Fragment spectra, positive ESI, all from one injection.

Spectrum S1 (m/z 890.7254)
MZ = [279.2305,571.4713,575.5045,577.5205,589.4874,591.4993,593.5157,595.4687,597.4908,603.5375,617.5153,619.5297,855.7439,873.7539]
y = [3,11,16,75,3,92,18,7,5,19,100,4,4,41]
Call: Best ion formula, uncertain: C57H96NO6+. Elutes at 9.5 min.
Annotated peaks: 619.5297 C39H71O5+ | 617.5153 C39H69O5+ | 595.4687 C39H63O4+ | 593.5157 C37H69O5+ | 591.4993 C37H67O5+ | 577.5205 C37H69O4+ | 575.5045 C37H67O4+ | 571.4713 C37H63O4+

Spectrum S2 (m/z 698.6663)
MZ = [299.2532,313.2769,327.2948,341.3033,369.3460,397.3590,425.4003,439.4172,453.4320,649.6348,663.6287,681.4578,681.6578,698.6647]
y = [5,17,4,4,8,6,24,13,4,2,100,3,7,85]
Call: Best ion formula, uncertain: C43H88NO5+. Elutes at 9.5 min.
Annotated peaks: 698.6647 C43H88NO5+ precursor | 663.6287 C43H83O4+ (loss of H2O + NH3) | 453.4320 C29H57O3+ | 439.4172 C28H55O3+ | 425.4003 C27H53O3+ | 341.3033 C21H41O3+ | 313.2769 C22H35N+•

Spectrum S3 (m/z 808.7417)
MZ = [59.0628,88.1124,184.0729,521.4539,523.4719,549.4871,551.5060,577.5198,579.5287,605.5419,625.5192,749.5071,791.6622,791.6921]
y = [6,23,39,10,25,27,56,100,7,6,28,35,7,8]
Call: The ion is best explained as C50H98NO6+. Elutes at 9.5 min.
Annotated peaks: 577.5198 C37H69O4+ | 551.5060 C35H67O4+ | 549.4871 C35H65O4+ | 523.4719 C33H63O4+ | 521.4539 C33H61O4+ | 184.0729 C9H12O4+• | 88.1124 C5H14N+

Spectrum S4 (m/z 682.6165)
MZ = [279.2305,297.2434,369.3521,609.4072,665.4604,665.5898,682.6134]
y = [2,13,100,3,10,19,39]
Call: Lipid CE 18:2;O (C45H76O3, [M+NH4]+); chains and positions are not fixed. Confidence 0.98. Elutes at 9.6 min.
Annotated peaks: 682.6134 C45H80NO3+ precursor | 665.5898 C45H77O3+ (loss of NH3) | 369.3521 C27H45+ | 297.2434 C18H33O3+

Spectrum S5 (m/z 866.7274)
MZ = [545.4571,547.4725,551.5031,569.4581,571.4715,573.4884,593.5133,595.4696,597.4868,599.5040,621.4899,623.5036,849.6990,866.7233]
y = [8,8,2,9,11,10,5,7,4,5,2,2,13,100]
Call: Lipid: TG 52:7 (C55H92O6, [M+NH4]+). Elutes at 9.6 min.
Annotated peaks: 866.7233 C55H96NO6+ precursor | 849.6990 C55H93O6+ (loss of NH3) | 623.5036 C41H67O4+ | 621.4899 C41H65O4+ | 599.5040 C39H67O4+ | 597.4868 C39H65O4+ | 595.4696 C39H63O4+ | 593.5133 C37H69O5+ | 573.4884 C37H65O4+ | 571.4715 C37H63O4+ | 569.4581 C37H61O4+ | 551.5031 C35H67O4+ | 547.4725 C35H63O4+ | 545.4571 C35H61O4+

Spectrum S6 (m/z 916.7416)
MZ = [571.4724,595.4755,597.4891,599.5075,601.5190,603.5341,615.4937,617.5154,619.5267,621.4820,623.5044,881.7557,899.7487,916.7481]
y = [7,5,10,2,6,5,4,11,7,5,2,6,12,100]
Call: Precursor ion composition C59H98NO6+; no structure assigned. Elutes at 9.6 min.
Annotated peaks: 916.7481 C59H98NO6+ precursor | 623.5044 C41H67O4+ | 619.5267 C39H71O5+ | 617.5154 C39H69O5+ | 603.5341 C39H71O4+ | 601.5190 C39H69O4+ | 599.5075 C42H65NO+• | 597.4891 C39H65O4+ | 571.4724 C37H63O4+

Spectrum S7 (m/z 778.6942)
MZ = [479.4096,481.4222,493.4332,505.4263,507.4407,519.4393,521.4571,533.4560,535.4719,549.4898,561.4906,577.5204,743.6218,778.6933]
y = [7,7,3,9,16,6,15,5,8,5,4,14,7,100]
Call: triacylglycerol; TG 45:2; C48H88O6; [M+NH4]+. Elutes at 9.7 min.
Annotated peaks: 778.6933 C48H92NO6+ precursor | 577.5204 C37H69O4+ | 561.4906 C36H65O4+ | 549.4898 C35H65O4+ | 535.4719 C34H63O4+ | 533.4560 C34H61O4+ | 521.4571 C33H61O4+ | 519.4393 C33H59O4+ | 507.4407 C32H59O4+ | 505.4263 C32H57O4+ | 481.4222 C30H57O4+ | 479.4096 C30H55O4+

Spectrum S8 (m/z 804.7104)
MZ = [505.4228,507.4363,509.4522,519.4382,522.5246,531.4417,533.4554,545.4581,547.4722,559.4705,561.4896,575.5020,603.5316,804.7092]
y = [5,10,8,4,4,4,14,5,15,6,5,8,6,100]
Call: Composition C50H94NO6+; not identified further. Class: Glycerolipids. Confidence 0.98. Elutes at 9.8 min.
Annotated peaks: 804.7092 C50H94NO6+ precursor | 603.5316 C39H71O4+ | 575.5020 C37H67O4+ | 561.4896 C36H65O4+ | 559.4705 C36H63O4+ | 547.4722 C35H63O4+ | 545.4581 C35H61O4+ | 533.4554 C34H61O4+ | 531.4417 C34H59O4+ | 522.5246 C34H68NO2+ | 519.4382 C33H59O4+ | 505.4228 C32H57O4+

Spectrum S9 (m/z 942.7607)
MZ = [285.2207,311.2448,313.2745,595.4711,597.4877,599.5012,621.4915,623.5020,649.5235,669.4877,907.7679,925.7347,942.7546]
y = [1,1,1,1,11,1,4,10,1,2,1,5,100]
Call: Composition C61H100NO6+; not identified further. Class: Glycerolipids. Confidence 0.99. Elutes at 9.8 min.
Annotated peaks: 942.7546 C61H100NO6+ precursor | 669.4877 C45H65O4+ | 623.5020 C41H67O4+ | 599.5012 C39H67O4+ | 597.4877 C39H65O4+ | 595.4711 C39H63O4+ | 313.2745 C19H37O3+ | 285.2207 C20H29O+

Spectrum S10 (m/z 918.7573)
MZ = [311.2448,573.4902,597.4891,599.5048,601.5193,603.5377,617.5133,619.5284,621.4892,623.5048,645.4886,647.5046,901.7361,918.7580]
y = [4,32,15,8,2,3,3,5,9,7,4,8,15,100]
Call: Composition C59H100NO6+; not identified further. Class: Glycerolipids. Confidence 1.00. Elutes at 9.8 min.
Annotated peaks: 918.7580 C59H100NO6+ precursor | 647.5046 C43H67O4+ | 645.4886 C43H65O4+ | 623.5048 C41H67O4+ | 621.4892 C41H65O4+ | 619.5284 C39H71O5+ | 617.5133 C39H69O5+ | 601.5193 C39H69O4+ | 599.5048 C39H67O4+ | 597.4891 C39H65O4+

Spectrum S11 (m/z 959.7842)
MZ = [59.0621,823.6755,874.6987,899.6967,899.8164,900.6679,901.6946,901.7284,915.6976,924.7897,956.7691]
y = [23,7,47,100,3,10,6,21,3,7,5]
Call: Composition C61H103N2O6+; not identified further. Another ion of the same compound would help confirm this. Confidence 0.97. Elutes at 9.9 min.
Annotated peaks: 901.7284 C59H97O6+ (loss of C2H6N2) | 899.6967 C58H93NO6+•

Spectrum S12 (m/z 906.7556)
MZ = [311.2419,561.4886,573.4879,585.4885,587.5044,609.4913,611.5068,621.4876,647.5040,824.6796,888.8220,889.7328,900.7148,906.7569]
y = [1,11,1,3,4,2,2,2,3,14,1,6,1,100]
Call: Composition C58H100NO6+; not identified further. Class: Glycerolipids. Confidence 0.99. Elutes at 9.9 min.
Annotated peaks: 906.7569 C58H100NO6+ precursor | 889.7328 C58H97O6+ (loss of NH3) | 824.6796 C52H90NO6+ (loss of C6H10) | 647.5040 C43H67O4+ | 621.4876 C41H65O4+ | 611.5068 C40H67O4+ | 609.4913 C40H65O4+ | 587.5044 C38H67O4+ | 585.4885 C38H65O4+ | 573.4879 C37H65O4+ | 561.4886 C36H65O4+

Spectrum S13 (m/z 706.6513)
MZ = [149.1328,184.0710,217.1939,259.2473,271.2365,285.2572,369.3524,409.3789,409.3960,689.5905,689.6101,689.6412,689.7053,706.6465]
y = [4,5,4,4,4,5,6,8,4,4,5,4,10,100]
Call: Formula only (level 4): ion C48H84NO2+; adduct uncertain. Elutes at 9.9 min.
Annotated peaks: 706.6465 C48H84NO2+ precursor | 369.3524 C27H45+ | 285.2572 C21H33+ | 217.1939 C16H25+ | 149.1328 C11H17+

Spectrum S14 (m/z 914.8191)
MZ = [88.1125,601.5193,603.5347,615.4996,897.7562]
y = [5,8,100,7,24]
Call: Ion C58H108NO6+, likely [M+NH4]+ of C58H104O6; structure open. Class: Glycerolipids. Confidence 0.99. Elutes at 10.0 min.
Annotated peaks: 615.4996 C39H67O5+ | 603.5347 C39H71O4+ | 601.5193 C39H69O4+

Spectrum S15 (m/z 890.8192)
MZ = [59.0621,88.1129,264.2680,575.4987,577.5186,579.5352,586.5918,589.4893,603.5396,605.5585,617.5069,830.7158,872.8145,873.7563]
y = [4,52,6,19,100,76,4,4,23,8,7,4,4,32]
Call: Composition C56H108NO6+; not identified further. Class: Glycerolipids. Confidence 0.98. Elutes at 10.1 min.
Annotated peaks: 586.5918 C40H76NO+ | 579.5352 C37H71O4+ | 577.5186 C37H69O4+ | 264.2680 C18H34N+

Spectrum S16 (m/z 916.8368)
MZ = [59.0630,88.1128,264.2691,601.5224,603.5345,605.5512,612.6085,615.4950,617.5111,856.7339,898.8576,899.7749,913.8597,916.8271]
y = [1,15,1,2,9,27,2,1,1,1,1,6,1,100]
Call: Composition C58H110NO6+; not identified further. Class: Glycerolipids. Confidence 0.95. Elutes at 10.2 min.
Annotated peaks: 916.8271 C58H110NO6+ precursor | 617.5111 C39H69O5+ | 612.6085 C42H78NO+ | 605.5512 C39H73O4+ | 603.5345 C39H71O4+ | 601.5224 C39H69O4+ | 264.2691 C18H34N+

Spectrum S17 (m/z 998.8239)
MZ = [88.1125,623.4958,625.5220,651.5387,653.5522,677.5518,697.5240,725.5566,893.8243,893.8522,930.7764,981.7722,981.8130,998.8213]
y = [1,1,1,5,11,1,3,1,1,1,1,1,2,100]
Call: The ion is best explained as C65H108NO6+. Elutes at 10.3 min.
Annotated peaks: 998.8213 C65H108NO6+ precursor | 981.8130 C65H107NO5+• | 697.5240 C43H71NO6+• | 677.5518 C45H73O4+ | 653.5522 C43H73O4+ | 88.1125 C5H14N+

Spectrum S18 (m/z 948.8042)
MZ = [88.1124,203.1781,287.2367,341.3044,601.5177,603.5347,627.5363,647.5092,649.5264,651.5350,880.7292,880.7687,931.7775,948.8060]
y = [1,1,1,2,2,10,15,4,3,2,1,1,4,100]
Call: Composition C61H106NO6+; not identified further. Class: Glycerolipids. Confidence 1.00. Elutes at 10.4 min.
Annotated peaks: 948.8060 C61H106NO6+ precursor | 931.7775 C61H103O6+ (loss of NH3) | 651.5350 C43H71O4+ | 649.5264 C39H71NO6+• | 647.5092 C39H69NO6+• | 627.5363 C41H71O4+ | 603.5347 C39H71O4+ | 601.5177 C39H69O4+ | 341.3044 C21H41O3+ | 287.2367 C20H31O+

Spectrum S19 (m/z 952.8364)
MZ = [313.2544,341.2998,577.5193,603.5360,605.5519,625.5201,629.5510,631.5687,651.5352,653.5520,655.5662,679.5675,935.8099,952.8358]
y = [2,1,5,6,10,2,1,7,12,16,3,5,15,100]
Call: Composition C61H110NO6+; not identified further. Class: Glycerolipids. Confidence 1.00. Elutes at 10.6 min.
Annotated peaks: 952.8358 C61H110NO6+ precursor | 935.8099 C61H107O6+ (loss of NH3) | 679.5675 C45H75O4+ | 655.5662 C43H75O4+ | 653.5520 C43H73O4+ | 651.5352 C43H71O4+ | 629.5510 C41H73O4+ | 625.5201 C41H69O4+ | 605.5519 C39H73O4+ | 603.5360 C39H71O4+ | 577.5193 C37H69O4+ | 313.2544 C22H33O+

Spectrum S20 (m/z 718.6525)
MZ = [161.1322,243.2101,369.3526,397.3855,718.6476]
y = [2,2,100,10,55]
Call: Fragments are those of a cholesteryl ester. Mass fits CE 22:4, C49H80O2, as [M+NH4]+. Elutes at 10.8 min.
Annotated peaks: 718.6476 C49H84NO2+ precursor | 369.3526 C27H45+

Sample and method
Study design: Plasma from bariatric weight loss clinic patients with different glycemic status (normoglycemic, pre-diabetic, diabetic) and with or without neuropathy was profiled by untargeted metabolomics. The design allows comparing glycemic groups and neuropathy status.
Run type: pooled QC
Method: reversed-phase LC-MS positive mode QTOF
Project: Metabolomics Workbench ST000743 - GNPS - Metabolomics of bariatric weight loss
